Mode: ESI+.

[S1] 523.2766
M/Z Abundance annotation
70.066 213 C4H8N+
72.081 746 C4H10N+
84.045 170 C4H6NO+
84.081 87 C5H10N+
86.097 1000 C5H12N+
87.100 28
101.071 44 C4H9N2O+
102.055 114 C4H8NO2+
110.071 117 C5H8N3+
120.081 191 C8H10N+
129.102 92
136.076 227 C8H10NO+
165.055 88 C9H9O3+
181.133 30
182.081 327 C9H12NO3+
183.113 31
185.165 755 C10H21N2O+
186.169 42
213.160 478 C11H21N2O2+
215.139 137 C10H19N2O3+
243.134 138 C11H19N2O4+
247.108 323 C13H15N2O3+
275.103 28
293.113 668 C14H17N2O5+
294.118 43
311.123 73 C14H19N2O6+
342.203 78 C16H28N3O5+
523.284 37
-> C25H39N4O8+; most likely C25H38N4O8 as [M+H]+. No structure assigned. Retention 2.6 min.
Possible structures for C25H38N4O8 [M+H]+ (probability): 0.15 CC(C)CC(NC(=O)C(N)C(C)C)C(=O)NC(CCC(=O)O)C(=O)NC(Cc1ccc(O)cc1)C(=O)O (in silico) | 0.85 something else

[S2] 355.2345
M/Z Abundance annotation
56.050 32
70.066 341 C4H8N+
72.081 187 C4H10N+
74.060 31
83.061 345 C4H7N2+
84.045 117 C4H6NO+
84.081 194 C5H10N+
86.097 879 C5H12N+
110.071 248 C5H8N3+
113.071 70 C5H9N2O+
116.071 35
120.081 111 C8H10N+
129.066 31
129.102 134
130.086 33
132.102 138 C6H14NO2+
136.076 68 C8H10NO+
143.118 49 C7H15N2O+
156.077 32
170.060 39
171.113 36
196.145 1000 C10H18N3O+
197.129 81 C10H17N2O2+
197.148 32
224.140 280 C11H18N3O2+
241.117 49
242.151 62 C11H20N3O3+
355.236 175 precursor
-> Ion formula C17H31N4O4+; adduct and structure open. This ion alone may not settle the call. Retention 2.7 min.

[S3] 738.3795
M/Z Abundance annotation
70.066 1000 C4H8N+
72.081 240 C4H10N+
84.045 83 C4H6NO+
84.081 122 C5H10N+
86.097 589 C5H12N+
101.071 39
102.055 33
104.053 32
110.071 140 C5H8N3+
120.081 970 C8H10N+
121.084 45
129.102 124
136.076 174 C8H10NO+
155.082 43 C7H11N2O2+
157.098 163 C7H13N2O2+
165.102 195 C9H13N2O+
167.082 157 C8H11N2O2+
169.134 32
173.129 32
185.092 218 C8H13N2O3+
201.124 156 C9H17N2O3+
207.113 166 C11H15N2O2+
235.109 81 C12H15N2O3+
242.080 33
276.134 107 C14H18N3O3+
279.170 161 C15H23N2O3+
314.151 102 C17H20N3O3+
463.256 379 C23H35N4O6+
-> C37H52N7O9+; most likely C37H51N7O9 as [M+H]+. No structure assigned. Retention 3.6 min.

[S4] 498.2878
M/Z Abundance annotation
81.070 33
85.065 27
95.086 36
105.070 27
108.012 29
126.022 1000 C2H8NO3S+
127.027 79
128.018 270
128.026 34
133.101 27
147.117 36
159.117 104 C12H15+
160.120 55
161.133 39
162.136 30
173.133 36
199.148 32
320.246 48
337.253 53 C24H33O+
338.256 107
355.264 40
356.267 109
357.271 29
374.278 30
463.270 48
464.270 33
481.282 119
482.280 74
-> Ion formula C26H44NO6S+; adduct and structure open. Retention 3.7 min.
Possible structures for C26H45NO7S [M+H-H2O]+ (probability): 0.13 taurohyocholic acid, CC(CCC(=O)NCCS(=O)(=O)O)C1CCC2C3C(O)C(O)C4CC(O)CCC4(C)C3CCC12C | 0.87 something else

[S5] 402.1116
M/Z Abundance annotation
84.045 28
86.097 35
101.071 23
130.050 54 C5H8NO3+
147.077 63 C5H11N2O3+
228.048 1000 C13H10NOS+
229.052 54
256.042 44 C14H10NO2S+
273.070 44 C14H13N2O2S+
274.053 205 C14H12NO3S+
331.209 75
356.108 20
385.087 47 C19H17N2O5S+ loss of NH3
402.112 77 precursor
-> C19H20N3O5S+ fits the precursor and fragments; [M+H]+ of C19H19N3O5S. Structure not assigned. Retention 3.9 min.

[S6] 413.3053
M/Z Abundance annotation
81.070 233
93.070 222
95.086 324 C7H11+
97.101 208
105.070 166 C8H9+
107.085 180 C8H11+
109.102 156 C8H13+
121.102 235 C9H13+
133.101 223 C10H13+
135.117 167
145.102 261 C11H13+
147.117 275 C11H15+
159.117 320 C12H15+
161.133 222 C12H17+
173.133 242 C13H17+
185.133 162 C14H17+
197.133 196 C15H17+
199.149 204 C15H19+
211.148 520 C16H19+
221.154 201
252.188 245
253.195 594 C19H25+
270.198 466
271.205 339 C19H27O+
377.285 178 C27H37O+ loss of 2 H2O
395.295 1000 C27H39O2+ loss of H2O
396.298 191
413.301 294 precursor
-> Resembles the [M+H-2H2O]+ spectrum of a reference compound (CC(CCCC(C)C1CCC2C3C(O)CC4CC(O)C(O)CC4(C)C3CC(O)C12C)C(=O)O, m/z 431.3156); the precursor differs by -H2O. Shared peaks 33, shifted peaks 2. That gives C27H41O3+. The scaffold is a hypothesis. Retention 4.1 min.

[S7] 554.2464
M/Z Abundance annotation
70.065 7 C4H8N+
86.097 21 C5H12N+
163.978 21
429.242 16
500.215 88
501.218 7
518.232 52
536.237 162
537.239 17
554.247 1000 precursor
-> Ion C27H34FN7O3P+; neutral C27H33FN7O3P, RDBE 15; structure open. Retention 4.1 min.

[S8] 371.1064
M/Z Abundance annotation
70.066 115 C4H8N+
116.071 162 C5H10NO2+
228.048 1000 C13H10NOS+
229.051 76
256.044 42 C14H10NO2S+
274.053 184 C14H12NO3S+ loss of C5H7NO
371.108 109 precursor
-> Ion formula C19H19N2O4S+; adduct and structure open. Retention 4.4 min.

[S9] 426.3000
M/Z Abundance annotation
90.055 1000 C3H8NO2+
93.070 126 C7H9+
95.086 122 C7H11+
105.070 120 C8H9+
107.086 160 C8H11+
109.101 107 C8H13+
119.086 133 C9H11+
121.101 109 C9H13+
133.101 132 C10H13+
135.117 124 C10H15+
157.101 112 C12H13+
159.117 137 C12H15+
171.117 101 C13H15+
172.097 312 C8H14NO3+
185.133 120 C14H17+
199.148 180 C15H19+
209.133 372 C16H17+
211.148 130 C16H19+
213.163 239 C16H21+
223.148 99 C17H19+
225.165 165 C17H21+
227.144 277 C16H19O+
227.180 179 C17H23+
241.195 114 C18H25+
295.242 130 C22H31+
319.242 504 C24H31+
337.253 878 C24H33O+ loss of C3H7NO2
426.300 752 precursor
-> Ion formula C27H40NO3+; adduct and structure open. Class: Steroids and steroid derivatives. Retention 4.6 min.

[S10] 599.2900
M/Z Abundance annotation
70.065 123 C4H8N+
72.081 159 C4H10N+
84.045 32
84.081 61 C5H10N+
86.097 272 C5H12N+
120.081 61 C8H10N+
129.103 47
186.118 32
225.103 70 C14H13N2O+
225.235 35
227.118 247 C14H15N2O+
229.158 34
239.119 123 C15H15N2O+
241.135 57
267.114 339 C16H15N2O2+
282.114 151 C17H16NO3+
285.123 635 C16H17N2O3+
286.126 40
299.139 267 C17H19N2O3+
300.147 42
301.154 220 C17H21N2O3+
313.155 1000 C18H21N2O3+
314.158 76
315.169 54
363.969 33
581.422 39
582.260 278 C34H36N3O6+ loss of NH3
599.283 318 precursor
-> C34H39N4O6+; most likely C34H38N4O6 as [M+H]+. No structure assigned. Retention 4.8 min.
Possible structures for C34H38N4O6 [M+H]+ (probability): 0.11 C=CC1=C(C)C(=Cc2[nH]c(Cc3[nH]c(C=C4NC(=O)C(C)=C4C=C)c(C)c3CCC(=O)O)c(CCC(=O)OC)c2C)NC1=O | 0.05 C=CC1=C(C)C(=O)NC1=Cc1[nH]c(Cc2[nH]c(C=C3NC(=O)C(C)=C3C=C)c(C)c2CCC(=O)OC)c(CCC(=O)O)c1C | 0.05 C=CC1=C(C)C(=O)NC1=CC1=NC(C(C)c2[nH]c(C=C3NC(=O)C(C)=C3C=C)c(C)c2CCC(=O)O)C(CCC(=O)O)=C1C | 0.79 something else

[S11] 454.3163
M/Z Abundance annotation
60.081 268 C3H10N+
79.054 54 C6H7+
81.070 208 C6H9+
85.029 986 C4H5O2+
91.055 52 C7H7+
93.070 59 C7H9+
93.913 35
95.086 79 C7H11+
105.070 46 C8H9+
107.086 70 C8H11+
109.102 130 C8H13+
111.081 61 C7H11O+
119.086 39
131.086 36
133.101 80 C10H13+
135.080 45 C9H11O+
144.102 125 C7H14NO2+
145.101 40 C11H13+
147.118 47 C11H15+
159.117 125 C12H15+
163.112 37
204.077 36
239.179 34
275.202 182 C18H27O2+
326.228 40
359.227 35
435.334 47
454.317 1000 precursor
-> Fragments are those of a acylcarnitine. Mass fits CAR 18:3;O2, C25H43NO6, as [M+H]+. Retention 4.9 min.

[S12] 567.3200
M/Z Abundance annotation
57.056 24
60.045 68 C2H6NO+
70.066 633 C4H8N+
72.081 43 C4H10N+
73.061 29
81.070 355 C6H9+
84.081 36
86.097 68 C5H12N+
93.070 30
95.086 72 C7H11+
109.101 40
127.087 1000 C6H11N2O+
129.103 33
155.082 748 C7H11N2O2+
162.022 141 C5H8NO3S+
174.023 53 C6H8NO3S+
191.049 132
197.092 69 C9H13N2O3+
209.059 63 C6H13N2O4S+
211.171 30
242.114 316 C10H16N3O4+
306.113 53
345.123 67 C13H21N4O5S+
363.134 223 C13H23N4O6S+
521.017 34
-> C28H47N4O6S+; most likely C28H46N4O6S as [M+H]+. No structure assigned. Retention 5.1 min.
Possible structures for C28H46N4O6S [M+H]+ (probability): 0.18 CC(C)=CCCC(C)=CCCC(C)=CCSCC(NC(=O)C(CO)NC(=O)C1CCCN1C(=O)CN)C(=O)O (in silico) | 0.82 something else

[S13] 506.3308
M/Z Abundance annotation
81.070 375 C6H9+
93.070 212 C7H9+
95.086 414 C7H11+
97.101 258 C7H13+
105.070 166 C8H9+
107.086 231 C8H11+
109.101 339 C8H13+
119.086 195 C9H11+
121.101 285 C9H13+
126.022 791 C2H8NO3S+
133.101 287 C10H13+
135.117 413 C10H15+
145.102 157 C11H13+
147.117 345 C11H15+
149.133 307 C11H17+
159.117 173 C12H15+
161.133 472 C12H17+
173.133 161 C13H17+
175.148 376 C13H19+
187.148 161 C14H19+
189.164 243 C14H21+
201.164 517 C15H21+
203.180 176 C15H23+
215.180 407
243.211 193 C18H27+
250.112 220
381.315 464 C27H41O+
506.331 1000 precursor
-> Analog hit: Tauro-Obeticholic acid | CCC1C(O)C2C3CCC(C(C)CCC(=O)NCCS(=O)(=O)O)C3(C)CCC2C2(C)CCC(O)CC12 | [M+H-2H2O]+ | delta +14.0157 | +CH2. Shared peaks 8, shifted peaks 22. Ion formula C29H48NO4S+. The scaffold is a hypothesis. Retention 5.3 min.

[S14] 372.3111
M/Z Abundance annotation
59.073 36
60.081 144 C3H10N+
70.907 31
80.019 32
85.029 1000 C4H5O2+
87.033 38
154.138 36
216.794 42
277.703 36
358.717 40
372.312 309 precursor
-> Ion formula C21H42NO4+; adduct and structure open. Retention 5.8 min.

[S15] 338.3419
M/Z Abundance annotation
55.055 400 C4H7+
57.034 135 C3H5O+
57.070 167 C4H9+
67.055 789 C5H7+
69.070 576 C5H9+
71.086 142 C5H11+
79.055 67 C6H7+
81.070 1000 C6H9+
83.086 536 C6H11+
93.070 320 C7H9+
95.086 1000 C7H11+
97.065 95 C6H9O+
97.102 598 C7H13+
107.086 287 C8H11+
109.101 487 C8H13+
111.117 91 C8H15+
121.101 367 C9H13+
123.117 308 C9H15+
133.101 77 C10H13+
135.117 291 C10H15+
137.133 160 C10H17+
149.133 140 C11H17+
159.111 65
161.133 73 C12H17+
163.176 64
191.002 127
228.040 125
338.343 306 precursor
-> Ion formula C22H44NO+; adduct and structure open. Retention 7.4 min.

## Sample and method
Organism or sample type: Mus musculus
Mass spectrometer: Q Exactive
Method: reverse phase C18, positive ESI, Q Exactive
Extract: methanol-water (1:1)
Material: jejunum
Data set: ABX 3D Mouse Plates 1-16
MassIVE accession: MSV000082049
